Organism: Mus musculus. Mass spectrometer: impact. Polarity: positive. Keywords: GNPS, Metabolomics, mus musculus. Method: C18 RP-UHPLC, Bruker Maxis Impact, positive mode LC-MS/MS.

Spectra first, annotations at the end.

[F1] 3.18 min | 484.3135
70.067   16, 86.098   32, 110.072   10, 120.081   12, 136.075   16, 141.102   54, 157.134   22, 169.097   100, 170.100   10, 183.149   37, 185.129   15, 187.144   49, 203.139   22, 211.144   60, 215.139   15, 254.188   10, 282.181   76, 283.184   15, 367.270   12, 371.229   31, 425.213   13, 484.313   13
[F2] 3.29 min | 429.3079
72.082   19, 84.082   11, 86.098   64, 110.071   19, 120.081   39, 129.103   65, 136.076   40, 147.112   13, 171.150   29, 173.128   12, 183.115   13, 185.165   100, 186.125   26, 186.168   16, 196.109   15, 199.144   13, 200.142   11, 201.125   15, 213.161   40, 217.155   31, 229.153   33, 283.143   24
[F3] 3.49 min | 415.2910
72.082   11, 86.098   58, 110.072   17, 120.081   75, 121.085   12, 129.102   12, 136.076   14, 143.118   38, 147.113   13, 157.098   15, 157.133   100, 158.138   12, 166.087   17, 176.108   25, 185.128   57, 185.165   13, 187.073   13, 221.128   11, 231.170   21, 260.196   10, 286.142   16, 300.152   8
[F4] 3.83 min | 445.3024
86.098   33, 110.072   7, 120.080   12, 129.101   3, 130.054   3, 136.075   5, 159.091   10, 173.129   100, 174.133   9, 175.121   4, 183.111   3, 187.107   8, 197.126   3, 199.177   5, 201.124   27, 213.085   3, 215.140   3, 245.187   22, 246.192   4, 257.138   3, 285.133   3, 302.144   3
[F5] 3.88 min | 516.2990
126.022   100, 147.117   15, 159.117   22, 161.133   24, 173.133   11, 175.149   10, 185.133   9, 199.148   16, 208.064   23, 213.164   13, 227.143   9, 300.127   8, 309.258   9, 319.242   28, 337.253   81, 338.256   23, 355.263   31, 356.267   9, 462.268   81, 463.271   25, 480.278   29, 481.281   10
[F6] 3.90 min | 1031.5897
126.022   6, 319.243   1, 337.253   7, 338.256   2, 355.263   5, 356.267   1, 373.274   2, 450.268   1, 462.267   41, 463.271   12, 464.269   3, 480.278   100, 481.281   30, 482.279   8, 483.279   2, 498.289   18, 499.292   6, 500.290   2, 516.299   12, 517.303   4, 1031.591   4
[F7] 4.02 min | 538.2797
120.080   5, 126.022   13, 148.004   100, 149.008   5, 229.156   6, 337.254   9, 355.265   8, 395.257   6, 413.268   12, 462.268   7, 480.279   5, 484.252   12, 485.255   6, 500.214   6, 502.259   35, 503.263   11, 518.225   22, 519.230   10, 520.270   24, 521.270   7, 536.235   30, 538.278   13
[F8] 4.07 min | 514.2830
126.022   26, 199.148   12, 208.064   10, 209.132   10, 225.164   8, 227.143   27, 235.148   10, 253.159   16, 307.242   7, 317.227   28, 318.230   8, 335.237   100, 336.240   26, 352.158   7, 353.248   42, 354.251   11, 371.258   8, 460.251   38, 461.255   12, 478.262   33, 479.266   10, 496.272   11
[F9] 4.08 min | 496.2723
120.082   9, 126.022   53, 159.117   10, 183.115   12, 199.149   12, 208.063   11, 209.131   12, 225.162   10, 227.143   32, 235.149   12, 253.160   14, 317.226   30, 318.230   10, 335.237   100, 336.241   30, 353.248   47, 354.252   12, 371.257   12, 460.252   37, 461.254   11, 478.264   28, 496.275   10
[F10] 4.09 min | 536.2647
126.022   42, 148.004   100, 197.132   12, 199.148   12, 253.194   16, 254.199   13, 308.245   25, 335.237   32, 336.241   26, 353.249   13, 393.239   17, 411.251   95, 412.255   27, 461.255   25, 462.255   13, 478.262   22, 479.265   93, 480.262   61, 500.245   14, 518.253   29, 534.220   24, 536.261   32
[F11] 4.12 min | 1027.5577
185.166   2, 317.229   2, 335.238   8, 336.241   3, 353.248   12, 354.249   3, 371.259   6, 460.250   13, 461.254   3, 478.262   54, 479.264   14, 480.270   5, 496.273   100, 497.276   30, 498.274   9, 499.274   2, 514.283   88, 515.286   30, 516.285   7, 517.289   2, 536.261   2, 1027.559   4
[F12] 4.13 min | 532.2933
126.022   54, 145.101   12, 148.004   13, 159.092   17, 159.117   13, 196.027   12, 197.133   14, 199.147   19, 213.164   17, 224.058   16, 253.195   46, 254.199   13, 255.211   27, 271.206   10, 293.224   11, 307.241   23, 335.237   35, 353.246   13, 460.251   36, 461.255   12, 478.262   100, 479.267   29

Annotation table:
F1 (484.3135): Likely formula C23H41N5O6 ([M+H]+, ion C23H42N5O6+). Likely class: Polypeptides.
Fragment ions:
- 484.313 C23H42N5O6+ precursor
- 371.229 C17H31N4O5+
- 367.270 C19H35N4O3+
- 282.181 C14H24N3O3+
- 215.139 C10H19N2O3+
- 211.144 C11H19N2O2+
- 203.139 C9H19N2O3+
- 187.144 C9H19N2O2+
- 185.129 C9H17N2O2+
- 183.149 C10H19N2O+
- 169.097 C8H13N2O2+
- 157.134 C8H17N2O+
- 141.102 C7H13N2O+
F2 (429.3079): Likely formula C21H40N4O5 ([M+H]+, ion C21H41N4O5+).
Fragment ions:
- 283.143 C14H21NO5+•
- 217.155 C10H21N2O3+
- 213.161 C11H21N2O2+
- 199.144 C10H19N2O2+
- 196.109 C9H14N3O2+
- 186.125 C8H16N3O2+
- 185.165 C10H21N2O+
- 173.128 C8H17N2O2+
- 171.150 C9H19N2O+
- 110.071 C5H8N3+
- 84.082 C5H10N+
F3 (415.2910): Likely formula C20H38N4O5 ([M+H]+, ion C20H39N4O5+).
Fragment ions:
- 260.196 C12H26N3O3+
- 231.170 C11H23N2O3+
- 185.165 C10H21N2O+
- 185.128 C9H17N2O2+
- 176.108 C11H14NO+
- 166.087 C9H12NO2+
- 157.133 C8H17N2O+
- 157.098 C7H13N2O2+
- 143.118 C7H15N2O+
- 110.072 C5H8N3+
F4 (445.3024): Likely formula C21H40N4O6 ([M+H]+, ion C21H41N4O6+).
Fragment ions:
- 245.187 C12H25N2O3+
- 201.124 C9H17N2O3+
- 187.107 C8H15N2O3+
- 173.129 C8H17N2O2+
- 159.091 C10H11N2+
- 110.072 C5H8N3+
F5 (516.2990): Likely formula C26H45NO7S ([M+H]+, ion C26H46NO7S+). Likely class: Steroids and steroid derivatives.
Candidates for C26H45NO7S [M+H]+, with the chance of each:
- 30% taurohyocholic acid, CC(CCC(=O)NCCS(=O)(=O)O)C1CCC2C3C(O)C(O)C4CC(O)CCC4(C)C3CCC12C
- 5% CC(CCC(=O)NCCS(=O)(=O)O)C1CCC2C3(O)CCC4CC(O)CCC4(C)C3CC(O)C12C
- 3% CC(CCC(=O)NCCS(=O)(=O)O)C1CCC2C3CC(O)C4CC(O)CCC4(C)C3CC(O)C12C
- 62% none of these
Fragment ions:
- 480.278 C26H42NO5S+
- 462.268 C26H40NO4S+
- 355.263 C24H35O2+
- 337.253 C24H33O+
- 319.242 C24H31+
- 309.258 C23H33+
- 300.127 C14H22NO4S+
- 227.143 C16H19O+
- 213.164 C16H21+
- 208.064 C7H14NO4S+
- 199.148 C15H19+
- 185.133 C14H17+
- 175.149 C13H19+
- 173.133 C13H17+
- 161.133 C12H17+
- 159.117 C12H15+
- 126.022 C2H8NO3S+
F6 (1031.5897): Composition C52H91N2O14S2+; not identified further. Likely class: Steroids and steroid derivatives.
Candidates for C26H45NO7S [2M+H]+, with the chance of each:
- 30% taurohyocholic acid, CC(CCC(=O)NCCS(=O)(=O)O)C1CCC2C3C(O)C(O)C4CC(O)CCC4(C)C3CCC12C
- 70% none of these
Fragment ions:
- 1031.591 C52H91N2O14S2+ precursor
- 498.289 C26H44NO6S+
- 482.279 C22H44NO8S+
- 480.278 C26H42NO5S+
- 462.267 C26H40NO4S+
- 355.263 C24H35O2+
- 126.022 C2H8NO3S+
F7 (538.2797): Likely formula C26H45NO7S ([M+Na]+, ion C26H45NNaO7S+). Likely class: Steroids and steroid derivatives.
Candidates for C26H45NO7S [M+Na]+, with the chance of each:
- 30% taurohyocholic acid, CC(CCC(=O)NCCS(=O)(=O)O)C1CCC2C3C(O)C(O)C4CC(O)CCC4(C)C3CCC12C
- 4% CC(CCC(=O)NCCS(=O)(=O)O)C1CCC2C3C(O)CC4CC(O)CCC4(C)C3C(O)CC12C
- 4% CC(CCC(=O)NCCS(=O)(=O)O)C1CCC2C3CC(O)C4CC(O)CCC4(C)C3CC(O)C12C
- 62% none of these
Fragment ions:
- 538.278 C26H45NNaO7S+ precursor
- 520.270 C26H43NNaO6S+
- 485.255 C23H42NaO7S+
- 480.279 C26H42NO5S+
- 462.268 C26H40NO4S+
- 413.268 C24H38NaO4+
- 229.156 C14H22NaO+
- 126.022 C2H8NO3S+
F8 (514.2830): Composition C26H44NO7S+; not identified further. Likely class: Steroids and steroid derivatives.
Fragment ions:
- 496.272 C26H42NO6S+
- 478.262 C26H40NO5S+
- 460.251 C26H38NO4S+
- 371.258 C24H35O3+
- 353.248 C24H33O2+
- 352.158 C18H26NO4S+
- 335.237 C24H31O+
- 317.227 C24H29+
- 307.242 C23H31+
- 253.159 C18H21O+
- 235.148 C18H19+
- 227.143 C16H19O+
- 225.164 C17H21+
- 209.132 C16H17+
- 208.064 C7H14NO4S+
- 199.148 C15H19+
- 126.022 C2H8NO3S+
F9 (496.2723): Composition C26H42NO6S+; not identified further.
Fragment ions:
- 496.275 C26H42NO6S+ precursor
- 478.264 C26H40NO5S+
- 460.252 C26H38NO4S+
- 371.257 C24H35O3+
- 353.248 C24H33O2+
- 335.237 C24H31O+
- 317.226 C24H29+
- 235.149 C18H19+
- 227.143 C16H19O+
- 199.149 C15H19+
- 159.117 C12H15+
- 126.022 C2H8NO3S+
F10 (536.2647): Likely formula C26H43NO7S ([M+Na]+, ion C26H43NNaO7S+). Likely class: Steroids and steroid derivatives.
Fragment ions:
- 536.261 C26H43NNaO7S+ precursor
- 518.253 C26H41NNaO6S+
- 411.251 C24H36NaO4+
- 199.148 C15H19+
- 197.132 C15H17+
- 126.022 C2H8NO3S+
F11 (1027.5577): Composition C52H87N2O14S2+; not identified further. Likely class: Steroids and steroid derivatives.
Fragment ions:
- 1027.559 C52H87N2O14S2+ precursor
- 480.270 C36H34N+
- 478.262 C26H40NO5S+
- 460.250 C29H34NO4+
- 371.259 C24H35O3+
F12 (532.2933): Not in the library, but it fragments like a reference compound (CC(CCC(O)C(C)C(=O)NCCS(=O)(=O)O)C1CCC2C3C(O)CC4CC(O)CCC4(C)C3CC(O)C12C) offset by -42.0470 = -C3H6. Formula C26H45NO8S, [M+H]+. The formula is firmer than the structure.
Fragment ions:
- 478.262 C26H40NO5S+
- 460.251 C26H38NO4S+
- 335.237 C24H31O+
- 255.211 C19H27+
- 253.195 C19H25+
- 213.164 C16H21+
- 199.147 C15H19+
- 197.133 C15H17+
- 159.117 C12H15+
- 145.101 C11H13+
- 126.022 C2H8NO3S+
